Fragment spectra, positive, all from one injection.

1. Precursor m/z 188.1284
81.070 : 17% (C6H9+)
83.050 : 13% (C5H7O+)
84.960 : 19%
86.061 : 34% (C4H8NO+)
86.097 : 99% (C5H12N+)
87.045 : 76% (C4H7O2+)
90.948 : 14%
93.070 : 11% (C7H9+ (loss of C2H9NO3))
95.050 : 25% (C6H7O+ (loss of C3H11NO2))
99.045 : 48% (C5H7O2+ (loss of C4H11NO))
102.055 : 46% (C4H8NO2+ (loss of C5H10O))
107.086 : 11% (C8H11+ (loss of CH7NO3))
109.065 : 14% (C7H9O+ (loss of C2H9NO2))
111.081 : 13% (C7H11O+ (loss of C2H7NO2))
114.055 : 17% (C5H8NO2+ (loss of C4H10O))
115.039 : 51% (C5H7O3+ (loss of C4H11N))
125.060 : 17% (C7H9O2+ (loss of C2H9NO))
128.071 : 15% (C6H10NO2+ (loss of C3H8O))
142.123 : 100% (C8H16NO+ (loss of CH2O2))
144.102 : 30% (C7H14NO2+ (loss of C2H4O))
153.091 : 21% (C9H13O2+ (loss of H2O + NH3))
154.086 : 11% (C8H12NO2+ (loss of CH6O))
157.061 : 15%
162.057 : 13%
170.082 : 14%
171.101 : 15% (C9H15O3+ (loss of NH3))
172.096 : 13% (C8H14NO3+ (loss of CH4))
188.130 : 16% (C9H18NO3+ precursor)
Result: Ion C9H18NO3+, likely [M+H]+ of C9H17NO3; structure open. Observed at 0.5 min.

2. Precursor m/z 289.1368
85.040 : 7% (C3H5N2O+)
86.097 : 5%
90.067 : 10%
99.045 : 3%
102.067 : 17% (C3H8N3O+)
114.067 : 22% (C4H8N3O+)
116.046 : 25% (C3H6N3O2+)
116.071 : 7%
123.044 : 4%
127.040 : 3%
132.029 : 10%
133.072 : 67%
134.077 : 4%
135.044 : 5%
139.039 : 7%
145.072 : 100% (C4H9N4O2+)
146.076 : 5%
157.072 : 39% (C5H9N4O2+)
174.099 : 10% (C5H12N5O2+)
186.101 : 4%
188.078 : 13% (C5H10N5O3+)
200.078 : 13% (C6H10N5O3+ (loss of C2H7N3O))
217.104 : 26% (C6H13N6O3+ (loss of C2H4N2O))
229.104 : 8% (C7H13N6O3+ (loss of CH4N2O))
230.081 : 12%
245.100 : 3%
260.110 : 4%
289.136 : 24% (C8H17N8O4+ precursor)
Result: Ion formula C8H17N8O4+; adduct and structure open. Observed at 0.5 min.

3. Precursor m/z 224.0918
87.044 : 14% (C4H7O2+)
90.949 : 9%
95.050 : 14% (C6H7O+)
97.066 : 7%
103.039 : 12% (C4H7O3+)
105.071 : 7%
109.065 : 9% (C7H9O+)
113.964 : 28%
120.081 : 12% (C8H10N+)
121.066 : 8%
123.082 : 8%
131.974 : 11%
132.081 : 45% (C9H10N+ (loss of C2H4O4))
137.061 : 8%
139.077 : 8%
149.023 : 9% (C8H5O3+ (loss of C3H9NO))
155.975 : 33%
156.985 : 12%
163.097 : 15%
165.055 : 29% (C9H9O3+ (loss of C2H5NO))
167.070 : 10% (C9H11O3+ (loss of C2H3NO))
177.956 : 21%
178.086 : 100% (C10H12NO2+ (loss of CH2O2))
179.092 : 15%
200.975 : 27%
207.079 : 19%
207.141 : 10%
224.092 : 17% (C11H14NO4+ precursor)
Result: Ion C11H14NO4+, likely [M+H]+ of C11H13NO4; structure open. Likely class: Carboxylic acids and derivatives. Observed at 0.6 min.
Structure candidates for C11H13NO4 [M+H]+, most likely first: 2-(carboxymethylamino)-3-phenylpropanoic acid, O=C(O)CNC(Cc1ccccc1)C(=O)O, p=11%; other, p=89%

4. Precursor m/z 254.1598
81.071 : 13%
87.044 : 37% (C4H7O2+)
88.041 : 12%
88.077 : 6%
89.060 : 24% (C4H9O2+)
90.949 : 10%
95.051 : 11%
97.066 : 6%
103.039 : 33% (C4H7O3+)
103.076 : 8% (C5H11O2+)
106.050 : 20%
113.965 : 16%
131.975 : 11%
149.023 : 29%
162.094 : 12%
163.096 : 75% (C7H15O4+ (loss of C3H9NO2))
165.089 : 26%
187.008 : 11%
190.052 : 10%
191.092 : 25% (C8H15O5+ (loss of C2H9NO))
209.102 : 100% (C8H17O6+ (loss of C2H7N))
210.108 : 9%
213.023 : 6%
215.062 : 18%
230.999 : 16%
231.034 : 9%
235.110 : 10%
239.150 : 6%
Result: Ion formula C10H24NO6+; adduct and structure open. Observed at 0.7 min.

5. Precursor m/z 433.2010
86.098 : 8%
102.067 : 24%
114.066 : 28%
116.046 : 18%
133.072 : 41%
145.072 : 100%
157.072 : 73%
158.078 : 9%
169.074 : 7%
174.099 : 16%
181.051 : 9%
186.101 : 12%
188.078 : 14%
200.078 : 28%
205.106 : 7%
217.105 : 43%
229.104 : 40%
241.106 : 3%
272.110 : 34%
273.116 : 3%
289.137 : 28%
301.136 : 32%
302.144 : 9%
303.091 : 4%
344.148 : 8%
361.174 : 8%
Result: No annotation. Observed at 0.7 min.

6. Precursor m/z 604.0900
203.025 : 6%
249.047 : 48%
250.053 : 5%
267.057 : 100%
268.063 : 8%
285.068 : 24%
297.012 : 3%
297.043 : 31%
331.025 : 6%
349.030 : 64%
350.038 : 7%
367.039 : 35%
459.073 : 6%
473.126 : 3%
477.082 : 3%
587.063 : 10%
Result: No annotation. Observed at 0.9 min.

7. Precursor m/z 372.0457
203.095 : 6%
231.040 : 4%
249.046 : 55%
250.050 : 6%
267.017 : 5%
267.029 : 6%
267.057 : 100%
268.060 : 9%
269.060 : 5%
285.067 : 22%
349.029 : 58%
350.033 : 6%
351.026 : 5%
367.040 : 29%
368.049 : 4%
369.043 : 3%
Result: Unassigned. Observed at 0.9 min.

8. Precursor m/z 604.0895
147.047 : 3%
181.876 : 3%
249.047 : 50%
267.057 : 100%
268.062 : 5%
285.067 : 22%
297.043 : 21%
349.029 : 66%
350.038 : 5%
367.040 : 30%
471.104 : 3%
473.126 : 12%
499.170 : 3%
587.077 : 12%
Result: No annotation. Observed at 1.0 min.

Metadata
Source given for the study: environmental samples
Acquired on: Q Exactive
Preparation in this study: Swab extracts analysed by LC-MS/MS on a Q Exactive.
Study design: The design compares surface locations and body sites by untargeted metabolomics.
Sample metadata: area: driver; material: car surface swab
Data set: MS Human habitat Group 3
